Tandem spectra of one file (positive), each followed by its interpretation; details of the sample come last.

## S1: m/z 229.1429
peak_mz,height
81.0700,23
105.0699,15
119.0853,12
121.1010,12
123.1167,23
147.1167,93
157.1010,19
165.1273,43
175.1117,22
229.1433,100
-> Level 3: C12H20O4 | [M+H]+ | FA 12:2;O2 or isomer. Compound class: fatty acid. RT = 3.5 min.
Annotated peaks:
- 81.0700 C6H9+
- 105.0699 C8H9+
- 119.0853 C9H11+
- 121.1010 C9H13+
- 123.1167 C9H15+
- 147.1167 C11H15+ (loss of CH6O4)
- 157.1010 C12H13+ (loss of H8O4)
- 165.1273 C11H17O+ (loss of CH2O2 + H2O)
- 175.1117 C12H15O+ (loss of 3 H2O)
- 229.1433 precursor

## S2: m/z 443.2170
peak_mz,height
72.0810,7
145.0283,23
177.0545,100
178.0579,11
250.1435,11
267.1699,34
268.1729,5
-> Level 3: related to the [M+H]+ ion of Diferuloyl putrescine, COc1cc(C=CC(=O)NCCCCNC(=O)C=Cc2ccc(O)c(OC)c2)ccc1O, with +H2 (+2.0157 Da). 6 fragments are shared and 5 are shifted. Ion C24H31N2O6+, neutral C24H30N2O6. Reads as two more hydrogens (a reduced form). The scaffold is a hypothesis. RT = 3.0 min.
Annotated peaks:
- 145.0283 C9H5O2+
- 177.0545 C10H9O3+
- 250.1435 C14H20NO3+
- 267.1699 C14H23N2O3+

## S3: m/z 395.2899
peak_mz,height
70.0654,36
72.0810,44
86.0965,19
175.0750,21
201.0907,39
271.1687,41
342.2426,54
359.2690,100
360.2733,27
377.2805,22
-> C22H39N2O4+; most likely C22H38N2O4 as [M+H]+. No structure assigned. Confidence 0.92. RT = 3.1 min.
Annotated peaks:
- 70.0654 C4H8N+
- 72.0810 C4H10N+
- 86.0965 C5H12N+
- 175.0750 C11H11O2+
- 201.0907 C13H13O2+
- 342.2426 C22H32NO2+ (loss of 2 H2O + NH3)
- 359.2690 C22H35N2O2+ (loss of 2 H2O)
- 377.2805 C22H37N2O3+ (loss of H2O)

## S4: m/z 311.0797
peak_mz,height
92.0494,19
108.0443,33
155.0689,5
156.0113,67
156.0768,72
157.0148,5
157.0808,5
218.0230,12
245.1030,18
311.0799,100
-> Neutral formula C12H14N4O4S ([M+H]+); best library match Sulfadimethoxine, SMILES COc1cc(NS(=O)(=O)c2ccc(N)cc2)nc(OC)n1. The isomer Sulfadoxine (COc1ncnc(NS(=O)(=O)c2ccc(N)cc2)c1OC) fits about as well. RT = 3.1 min.
Annotated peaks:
- 92.0494 C6H6N+
- 108.0443 C6H6NO+
- 156.0113 C6H6NO2S+
- 156.0768 C6H10N3O2+
- 218.0230 C6H8N3O4S+ (loss of C6H7N)
- 245.1030 C12H13N4O2+ (loss of H2O2S)
- 311.0799 precursor

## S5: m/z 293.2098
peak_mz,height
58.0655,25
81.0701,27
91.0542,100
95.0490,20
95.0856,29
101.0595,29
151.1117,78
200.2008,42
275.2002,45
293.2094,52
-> The ion is best explained as C18H29O3+. RT = 3.2 min.
Annotated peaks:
- 81.0701 C6H9+
- 91.0542 C7H7+
- 95.0490 C6H7O+
- 95.0856 C7H11+
- 101.0595 C5H9O2+
- 151.1117 C10H15O+
- 275.2002 C18H27O2+ (loss of H2O)
- 293.2094 precursor

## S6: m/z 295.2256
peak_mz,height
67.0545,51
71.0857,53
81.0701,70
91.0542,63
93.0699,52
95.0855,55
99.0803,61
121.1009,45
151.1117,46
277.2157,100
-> Composition C18H31O3+; not identified further. Confidence 1.00. RT = 3.5 min.
Annotated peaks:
- 67.0545 C5H7+
- 71.0857 C5H11+
- 81.0701 C6H9+
- 91.0542 C7H7+
- 93.0699 C7H9+
- 95.0855 C7H11+
- 99.0803 C6H11O+
- 121.1009 C9H13+
- 151.1117 C10H15O+
- 277.2157 C18H29O2+ (loss of H2O)

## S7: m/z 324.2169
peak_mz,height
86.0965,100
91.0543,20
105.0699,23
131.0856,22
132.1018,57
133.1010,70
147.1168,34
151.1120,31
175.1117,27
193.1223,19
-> JA-L-Ile, CCC=CCC1C(=O)CCC1CC(=O)NC(C(=O)O)C(C)CC or a close isomer (C18H29NO4, [M+H]+). Class: Carboxylic acids and derivatives. Confidence 0.91. RT = 2.8 min.
Annotated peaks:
- 86.0965 C5H12N+
- 91.0543 C7H7+
- 105.0699 C8H9+
- 131.0856 C10H11+
- 132.1018 C6H14NO2+
- 133.1010 C10H13+
- 147.1168 C11H15+
- 151.1120 C10H15O+
- 175.1117 C12H15O+
- 193.1223 C12H17O2+
Chance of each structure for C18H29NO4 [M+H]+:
- JA-L-Ile, CCC=CCC1C(=O)CCC1CC(=O)NC(C(=O)O)C(C)CC (0.91)
- CCC=CCC1C(=O)CCC1CC(=O)NC(CC(C)C)C(=O)O (0.03)
- not listed (0.06)

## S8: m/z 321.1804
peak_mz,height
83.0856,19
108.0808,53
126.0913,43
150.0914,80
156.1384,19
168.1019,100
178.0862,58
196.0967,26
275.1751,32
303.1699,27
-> C17H25N2O4+; most likely C17H24N2O4 as [M+H]+. No structure assigned. Confidence 0.91. RT = 3.1 min.
Annotated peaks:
- 83.0856 C6H11+
- 108.0808 C7H10N+
- 126.0913 C7H12NO+
- 150.0914 C9H12NO+
- 156.1384 C9H18NO+
- 168.1019 C9H14NO2+
- 178.0862 C10H12NO2+
- 196.0967 C10H14NO3+
- 275.1751 C16H23N2O2+ (loss of CH2O2)
- 303.1699 C17H23N2O3+ (loss of H2O)

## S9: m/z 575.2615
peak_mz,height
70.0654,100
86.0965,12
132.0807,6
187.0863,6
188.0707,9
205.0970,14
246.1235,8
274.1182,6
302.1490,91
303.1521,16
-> Composition C30H35N6O6+; not identified further. Class: Polypeptides. Confidence 0.98. RT = 3.0 min.
Annotated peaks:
- 70.0654 C4H8N+
- 86.0965 C5H12N+
- 132.0807 C9H10N+
- 187.0863 C11H11N2O+
- 188.0707 C11H10NO2+
- 205.0970 C11H13N2O2+
- 246.1235 C13H16N3O2+
- 274.1182 C14H16N3O3+
- 302.1490 C16H20N3O3+

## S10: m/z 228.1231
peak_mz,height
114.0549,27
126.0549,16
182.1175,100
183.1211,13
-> C11H18NO4+; most likely C11H17NO4 as [M+H]+. No structure assigned. Confidence 0.99. RT = 2.8 min.
Annotated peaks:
- 114.0549 C5H8NO2+
- 126.0549 C6H8NO2+
- 182.1175 C10H16NO2+ (loss of CH2O2)
Chance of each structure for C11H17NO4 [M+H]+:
- 2-(2,6-dioxopiperidin-1-yl)-4-methylpentanoic acid, CC(C)CC(C(=O)O)N1C(=O)CCCC1=O (0.15)
- 2-(2,6-dioxopiperidin-1-yl)-3-methylpentanoic acid, CCC(C)C(C(=O)O)N1C(=O)CCCC1=O (0.14)
- 2-(2,6-dioxopiperidin-1-yl)hexanoic acid, CCCCC(C(=O)O)N1C(=O)CCCC1=O (0.08)
- not listed (0.63)

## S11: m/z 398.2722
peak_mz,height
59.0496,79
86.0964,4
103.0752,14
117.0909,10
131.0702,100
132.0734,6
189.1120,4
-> C18H40NO8+; most likely C18H36O8 as [M+NH4]+. No structure assigned. Class: Organooxygen compounds. Confidence 0.99. RT = 3.3 min.
Annotated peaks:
- 59.0496 C3H7O+
- 103.0752 C5H11O2+
- 117.0909 C6H13O2+
- 131.0702 C6H11O3+
- 189.1120 C9H17O4+
Chance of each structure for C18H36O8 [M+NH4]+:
- CC(O)COC(C)COC(C)COC(C)COC(C)COC(C)C(=O)O (in silico) (0.20)
- CC(O)COC(C)COC(C)COC(C)C(=O)OC(C)COC(C)CO (0.03)
- not listed (0.77)

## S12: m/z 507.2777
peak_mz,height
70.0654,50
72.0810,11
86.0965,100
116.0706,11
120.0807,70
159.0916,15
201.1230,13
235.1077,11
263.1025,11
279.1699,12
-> C25H39N4O7+; most likely C25H38N4O7 as [M+H]+. No structure assigned. Confidence 0.96. RT = 3.0 min.
Annotated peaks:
- 70.0654 C4H8N+
- 72.0810 C4H10N+
- 86.0965 C5H12N+
- 116.0706 C5H10NO2+
- 159.0916 C10H11N2+
- 201.1230 C9H17N2O3+
- 235.1077 C12H15N2O3+
- 263.1025 C13H15N2O4+
- 279.1699 C15H23N2O3+

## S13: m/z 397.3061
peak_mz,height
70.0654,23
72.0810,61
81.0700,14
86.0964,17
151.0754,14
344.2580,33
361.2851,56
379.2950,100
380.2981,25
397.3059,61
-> C22H41N2O4+; most likely C22H40N2O4 as [M+H]+. No structure assigned. Confidence 0.97. RT = 3.0 min.
Annotated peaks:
- 70.0654 C4H8N+
- 72.0810 C4H10N+
- 81.0700 C6H9+
- 86.0964 C5H12N+
- 151.0754 C9H11O2+
- 344.2580 C22H34NO2+ (loss of 2 H2O + NH3)
- 361.2851 C22H37N2O2+ (loss of 2 H2O)
- 379.2950 C22H39N2O3+ (loss of H2O)
- 397.3059 precursor

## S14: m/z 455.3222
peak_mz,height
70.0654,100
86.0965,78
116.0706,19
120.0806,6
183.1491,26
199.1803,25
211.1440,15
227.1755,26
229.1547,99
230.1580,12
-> C23H43N4O5+; most likely C23H42N4O5 as [M+H]+. No structure assigned. Class: Polypeptides. Confidence 0.99. RT = 2.8 min.
Annotated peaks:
- 70.0654 C4H8N+
- 86.0965 C5H12N+
- 116.0706 C5H10NO2+
- 183.1491 C10H19N2O+
- 199.1803 C11H23N2O+
- 211.1440 C11H19N2O2+
- 227.1755 C12H23N2O2+
- 229.1547 C11H21N2O3+

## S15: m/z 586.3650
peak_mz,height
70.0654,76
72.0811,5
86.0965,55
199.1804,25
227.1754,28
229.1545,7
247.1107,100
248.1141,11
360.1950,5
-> C28H52N5O6S+; most likely C28H51N5O6S as [M+H]+. No structure assigned. Class: Polypeptides. Confidence 0.99. RT = 3.0 min.
Annotated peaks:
- 70.0654 C4H8N+
- 72.0811 C4H10N+
- 86.0965 C5H12N+
- 199.1804 C11H23N2O+
- 227.1754 C12H23N2O2+
- 229.1545 C11H21N2O3+
- 360.1950 C16H30N3O4S+

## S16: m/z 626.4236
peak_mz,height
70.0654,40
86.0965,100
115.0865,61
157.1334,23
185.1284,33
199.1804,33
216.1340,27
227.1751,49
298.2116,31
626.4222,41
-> C30H56N7O7+; most likely C30H55N7O7 as [M+H]+. No structure assigned. Class: Carboxylic acids and derivatives. Confidence 0.99. RT = 3.3 min.
Annotated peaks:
- 70.0654 C4H8N+
- 86.0965 C5H12N+
- 115.0865 C5H11N2O+
- 157.1334 C8H17N2O+
- 185.1284 C9H17N2O2+
- 199.1804 C11H23N2O+
- 216.1340 C9H18N3O3+
- 227.1751 C12H23N2O2+
- 298.2116 C15H28N3O3+
- 626.4222 precursor

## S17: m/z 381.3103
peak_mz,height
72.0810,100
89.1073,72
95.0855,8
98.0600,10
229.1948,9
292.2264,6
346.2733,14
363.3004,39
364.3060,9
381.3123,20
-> Composition C22H41N2O3+; not identified further. Confidence 1.00. RT = 3.5 min.
Annotated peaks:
- 72.0810 C4H10N+
- 89.1073 C4H13N2+
- 95.0855 C7H11+
- 98.0600 C5H8NO+
- 292.2264 C18H30NO2+ (loss of C4H11NO)
- 346.2733 C22H36NO2+ (loss of H2O + NH3)
- 363.3004 C22H39N2O2+ (loss of H2O)
- 381.3123 precursor

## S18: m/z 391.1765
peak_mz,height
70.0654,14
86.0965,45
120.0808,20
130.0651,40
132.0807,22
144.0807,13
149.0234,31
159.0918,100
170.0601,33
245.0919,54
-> [M+H]+, C22H22N4O3, NC(Cc1c[nH]c2ccccc12)C(=O)NC(Cc1c[nH]c2ccccc12)C(=O)O, H-trp-trp-oh [level 2] Stereochemistry is not determined. RT = 2.8 min.
Annotated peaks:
- 70.0654 C4H8N+
- 86.0965 C5H12N+
- 130.0651 C9H8N+ indolylmethyl (quinolinium)
- 132.0807 C9H10N+ from *Cc1c[nH]c2ccccc12
- 144.0807 C10H10N+
- 149.0234 C8H5O3+
- 159.0918 C10H11N2+ tryptophan immonium
- 170.0601 C11H8NO+
- 245.0919 C13H13N2O3+

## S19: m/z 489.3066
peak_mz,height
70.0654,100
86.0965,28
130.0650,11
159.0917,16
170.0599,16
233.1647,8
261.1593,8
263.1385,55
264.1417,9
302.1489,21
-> C26H41N4O5+; most likely C26H40N4O5 as [M+H]+. No structure assigned. Confidence 0.90. RT = 3.0 min.
Annotated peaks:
- 70.0654 C4H8N+
- 86.0965 C5H12N+
- 130.0650 C9H8N+
- 159.0917 C10H11N2+
- 170.0599 C11H8NO+
- 233.1647 C14H21N2O+
- 261.1593 C15H21N2O2+
- 263.1385 C14H19N2O3+
- 302.1489 C16H20N3O3+

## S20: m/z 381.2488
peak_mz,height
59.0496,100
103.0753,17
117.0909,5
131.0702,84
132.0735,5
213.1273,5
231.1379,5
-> C18H37O8+; most likely C18H36O8 as [M+H]+. No structure assigned. Class: Organooxygen compounds. Confidence 0.95. RT = 3.4 min.
Annotated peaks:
- 59.0496 C3H7O+
- 103.0753 C5H11O2+
- 117.0909 C6H13O2+
- 131.0702 C6H11O3+
Chance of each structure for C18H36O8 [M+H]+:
- CC(O)COC(C)COC(C)COC(C)COC(C)COC(C)C(=O)O (in silico) (0.18)
- CC(O)COC(C)COC(C)COC(C)C(=O)OC(C)COC(C)CO (0.05)
- CC(O)COC(C)COC(C)COC(C)COC(C)COCCC(=O)O (0.03)
- not listed (0.74)

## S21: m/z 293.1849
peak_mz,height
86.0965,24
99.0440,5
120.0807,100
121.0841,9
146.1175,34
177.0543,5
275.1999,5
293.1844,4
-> C16H25N2O3+; most likely C16H24N2O3 as [M+H]+. No structure assigned. Class: Carboxylic acids and derivatives. Confidence 0.97. RT = 2.8 min.
Annotated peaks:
- 86.0965 C5H12N+
- 99.0440 C5H7O2+
- 146.1175 C7H16NO2+
- 177.0543 C10H9O3+
- 293.1844 precursor
Chance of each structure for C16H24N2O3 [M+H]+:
- COC(=O)C(CC(C)C)NC(=O)C(N)Cc1ccccc1 (0.20)
- not listed (0.80)

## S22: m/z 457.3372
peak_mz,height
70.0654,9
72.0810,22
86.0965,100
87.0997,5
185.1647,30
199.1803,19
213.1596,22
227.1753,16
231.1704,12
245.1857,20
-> C23H45N4O5+; most likely C23H44N4O5 as [M+H]+. No structure assigned. Confidence 1.00. RT = 2.9 min.
Annotated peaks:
- 70.0654 C4H8N+
- 72.0810 C4H10N+
- 86.0965 C5H12N+
- 185.1647 C10H21N2O+
- 199.1803 C11H23N2O+
- 213.1596 C11H21N2O2+
- 227.1753 C12H23N2O2+
- 231.1704 C11H23N2O3+
- 245.1857 C12H25N2O3+

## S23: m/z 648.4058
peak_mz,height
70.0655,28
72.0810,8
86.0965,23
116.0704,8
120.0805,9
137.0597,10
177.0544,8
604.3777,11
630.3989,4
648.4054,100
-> C30H55N7NaO7+; most likely C30H55N7O7 as [M+Na]+. No structure assigned. This ion alone may not settle the call. Confidence 0.92. RT = 3.3 min.
Annotated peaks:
- 70.0655 C4H8N+
- 72.0810 C4H10N+
- 86.0965 C5H12N+
- 116.0704 C5H10NO2+
- 137.0597 C8H9O2+
- 177.0544 C10H9O3+
- 630.3989 C30H53N7NaO6+ (loss of H2O)
- 648.4054 precursor

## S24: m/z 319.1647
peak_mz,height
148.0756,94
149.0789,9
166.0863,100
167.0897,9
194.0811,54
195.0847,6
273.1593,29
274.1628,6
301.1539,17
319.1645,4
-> C17H23N2O4+; most likely C17H22N2O4 as [M+H]+. No structure assigned. Confidence 0.96. RT = 3.0 min.
Annotated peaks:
- 148.0756 C9H10NO+
- 166.0863 C9H12NO2+
- 194.0811 C10H12NO3+
- 273.1593 C16H21N2O2+ (loss of CH2O2)
- 301.1539 C17H21N2O3+ (loss of H2O)
- 319.1645 precursor

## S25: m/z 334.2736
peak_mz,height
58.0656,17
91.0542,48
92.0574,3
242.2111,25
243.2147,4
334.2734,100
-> C21H36NO2+; most likely C21H36NO2 as [M]+. No structure assigned. Class: Benzene and substituted derivatives. Confidence 0.98. RT = 3.3 min.
Annotated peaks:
- 58.0656 C3H8N+
- 91.0542 C7H7+
- 242.2111 C14H28NO2+ (loss of C7H8)
- 334.2734 precursor
Chance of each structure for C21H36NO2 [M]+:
- C[N+](C)(CCCCCCCCCCCC(=O)O)Cc1ccccc1 (in silico) (0.20)
- not listed (0.80)

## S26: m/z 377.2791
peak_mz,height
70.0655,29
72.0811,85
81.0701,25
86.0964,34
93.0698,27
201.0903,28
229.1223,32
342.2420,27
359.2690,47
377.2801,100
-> Ion formula probably C22H37N2O3+. Confidence 0.73. RT = 3.6 min.
Annotated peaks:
- 70.0655 C4H8N+
- 72.0811 C4H10N+
- 81.0701 C6H9+
- 86.0964 C5H12N+
- 93.0698 C7H9+
- 201.0903 C13H13O2+
- 342.2420 C22H32NO2+ (loss of H2O + NH3)
- 359.2690 C22H35N2O2+ (loss of H2O)
- 377.2801 precursor

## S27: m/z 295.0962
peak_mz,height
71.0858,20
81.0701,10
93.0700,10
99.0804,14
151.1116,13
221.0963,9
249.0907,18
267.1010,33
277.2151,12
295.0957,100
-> The ion is best explained as C18H15O4+. RT = 2.9 min.
Annotated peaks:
- 81.0701 C6H9+
- 93.0700 C7H9+
- 221.0963 C16H13O+ (loss of C2H2O3)
- 249.0907 C17H13O2+ (loss of CH2O2)
- 267.1010 C17H15O3+ (loss of CO)
- 295.0957 precursor

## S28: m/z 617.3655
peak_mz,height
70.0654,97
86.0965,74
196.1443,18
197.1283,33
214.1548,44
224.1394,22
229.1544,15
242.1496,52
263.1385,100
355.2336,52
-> C31H49N6O7+; most likely C31H48N6O7 as [M+H]+. No structure assigned. Class: Polypeptides. Confidence 0.93. RT = 3.2 min.
Annotated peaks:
- 70.0654 C4H8N+
- 86.0965 C5H12N+
- 196.1443 C10H18N3O+
- 197.1283 C10H17N2O2+
- 214.1548 C10H20N3O2+
- 224.1394 C11H18N3O2+
- 229.1544 C11H21N2O3+
- 242.1496 C11H20N3O3+
- 263.1385 C14H19N2O3+
- 355.2336 C17H31N4O4+

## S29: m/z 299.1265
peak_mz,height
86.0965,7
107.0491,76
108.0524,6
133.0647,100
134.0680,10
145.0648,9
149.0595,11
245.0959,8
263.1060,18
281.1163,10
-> Level 2: Enterolactone | C18H18O4 | [M+H]+ | C1OC(=O)C(Cc2cccc(O)c2)C1Cc1cccc(O)c1. Class: Lignans, neolignans and related compounds / Furanoid lignans. RT = 3.1 min.
Annotated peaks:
- 107.0491 C7H7O+ from *Cc1cccc(O)c1
- 133.0647 C9H9O+
- 145.0648 C10H9O+
- 149.0595 C9H9O2+
- 245.0959 C18H13O+ (loss of 3 H2O)
- 263.1060 C18H15O2+ (loss of 2 H2O)
- 281.1163 C18H17O3+ (loss of H2O)

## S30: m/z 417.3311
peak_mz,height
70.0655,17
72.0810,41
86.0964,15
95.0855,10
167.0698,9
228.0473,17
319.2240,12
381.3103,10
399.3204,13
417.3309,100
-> Composition C22H45N2O5+; not identified further. Confidence 0.99. RT = 3.3 min.
Annotated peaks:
- 70.0655 C4H8N+
- 72.0810 C4H10N+
- 86.0964 C5H12N+
- 95.0855 C7H11+
- 167.0698 C9H11O3+
- 319.2240 C15H31N2O5+ (loss of C7H14)
- 381.3103 C22H41N2O3+ (loss of 2 H2O)
- 399.3204 C22H43N2O4+ (loss of H2O)
- 417.3309 precursor

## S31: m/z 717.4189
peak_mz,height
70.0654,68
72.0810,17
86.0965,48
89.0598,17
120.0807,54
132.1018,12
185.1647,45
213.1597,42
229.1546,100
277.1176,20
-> C36H57N6O9+; most likely C36H56N6O9 as [M+H]+. No structure assigned. Class: Polypeptides. Confidence 0.98. RT = 3.1 min.
Annotated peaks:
- 70.0654 C4H8N+
- 72.0810 C4H10N+
- 86.0965 C5H12N+
- 132.1018 C6H14NO2+
- 185.1647 C10H21N2O+
- 213.1597 C11H21N2O2+
- 229.1546 C11H21N2O3+

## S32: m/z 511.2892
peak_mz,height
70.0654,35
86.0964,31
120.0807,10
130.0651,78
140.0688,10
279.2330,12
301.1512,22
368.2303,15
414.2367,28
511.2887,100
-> C26H40N4NaO5+; most likely C26H40N4O5 as [M+Na]+. No structure assigned. Class: Polypeptides. Confidence 0.97. RT = 3.3 min.
Annotated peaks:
- 70.0654 C4H8N+
- 86.0964 C5H12N+
- 130.0651 C9H8N+
- 140.0688 C5H11NNaO2+
- 279.2330 C18H31O2+
- 368.2303 C20H31N3NaO2+
- 511.2887 precursor

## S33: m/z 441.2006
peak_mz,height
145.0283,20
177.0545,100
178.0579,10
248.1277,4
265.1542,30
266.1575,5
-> [M+H]+, C24H28N2O6, COc1cc(C=CC(=O)NCCCCNC(=O)C=Cc2ccc(O)c(OC)c2)ccc1O, Diferuloyl putrescine [level 2]. Compound class: Benzenoids > Phenols. RT = 3.1 min.
Annotated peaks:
- 145.0283 C9H5O2+
- 177.0545 C10H9O3+ feruloyl acylium
- 248.1277 C14H18NO3+ from *CCCCNC(=O)C=Cc1ccc(O)c(OC)c1
- 265.1542 C14H21N2O3+ from *NCCCCNC(=O)C=Cc1ccc(O)c(OC)c1

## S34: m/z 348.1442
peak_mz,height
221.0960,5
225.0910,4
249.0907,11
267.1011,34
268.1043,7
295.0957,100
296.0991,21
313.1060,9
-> C18H22NO6+; most likely C18H18O6 as [M+NH4]+. No structure assigned. Confidence 0.99. RT = 2.9 min.
Annotated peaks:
- 221.0960 C16H13O+
- 225.0910 C15H13O2+
- 249.0907 C17H13O2+ (loss of CH9NO4)
- 267.1011 C17H15O3+ (loss of CH7NO3)
- 295.0957 C18H15O4+ (loss of 2 H2O + NH3)
- 313.1060 C18H17O5+ (loss of H2O + NH3)
Chance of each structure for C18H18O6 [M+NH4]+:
- O=C(O)CCc1ccc(O)c(-c2cc(CCC(=O)O)ccc2O)c1 (0.21)
- 2,2-bis(3-hydroxyphenyl)hexanedioic acid, O=C(O)CCCC(C(=O)O)(c1cccc(O)c1)c1cccc(O)c1 (0.05)
- not listed (0.74)

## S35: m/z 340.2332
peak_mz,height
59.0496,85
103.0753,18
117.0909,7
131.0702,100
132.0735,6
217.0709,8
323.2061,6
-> C15H34NO7+; most likely C15H30O7 as [M+NH4]+. No structure assigned. Confidence 1.00. RT = 2.9 min.
Annotated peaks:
- 59.0496 C3H7O+
- 103.0753 C5H11O2+
- 117.0909 C6H13O2+
- 131.0702 C6H11O3+
- 323.2061 C15H31O7+ (loss of NH3)
Chance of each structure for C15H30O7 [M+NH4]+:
- CC(O)COC(C)COC(C)COC(C)COC(C)C(=O)O (in silico) (0.17)
- not listed (0.83)

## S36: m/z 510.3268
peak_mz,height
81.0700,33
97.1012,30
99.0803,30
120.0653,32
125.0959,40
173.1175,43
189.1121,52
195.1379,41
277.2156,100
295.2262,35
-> Composition C24H48NO10+; not identified further. Confidence 0.90. RT = 3.5 min.
Annotated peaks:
- 81.0700 C6H9+
- 97.1012 C7H13+
- 99.0803 C6H11O+
- 125.0959 C8H13O+
- 173.1175 C9H17O3+
- 189.1121 C9H17O4+
- 195.1379 C12H19O2+
- 277.2156 C18H29O2+

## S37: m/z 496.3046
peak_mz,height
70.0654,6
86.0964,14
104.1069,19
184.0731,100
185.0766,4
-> [M+H]+ of PC 15:0, C23H46NO8P. Confidence 0.93. RT = 3.2 min.
Annotated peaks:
- 70.0654 C4H8N+
- 86.0964 C5H12N+
- 104.1069 C5H14NO+
- 184.0731 C5H15NO4P+

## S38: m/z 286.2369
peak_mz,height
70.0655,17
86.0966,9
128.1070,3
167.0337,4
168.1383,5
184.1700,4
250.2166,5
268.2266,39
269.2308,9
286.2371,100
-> C16H32NO3+; most likely C16H31NO3 as [M+H]+. No structure assigned. Confidence 0.84. RT = 2.9 min.
Annotated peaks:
- 70.0655 C4H8N+
- 86.0966 C5H12N+
- 128.1070 C7H14NO+
- 168.1383 C10H18NO+
- 184.1700 C11H22NO+
- 250.2166 C16H28NO+ (loss of 2 H2O)
- 268.2266 C16H30NO2+ (loss of H2O)
- 286.2371 precursor
Chance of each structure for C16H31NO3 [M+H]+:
- CC1NC(CCCCCCCCCC(=O)O)CCC1O (in silico) (0.13)
- not listed (0.87)

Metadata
Organism or sample type: Mus musculus
MS platform: Q Exactive
Sample metadata: strain: C57BL/6N; material: feces; method: C18 UHPLC, Q Exactive, positive mode
Project: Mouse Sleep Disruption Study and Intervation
Keywords: Sleep Disruption
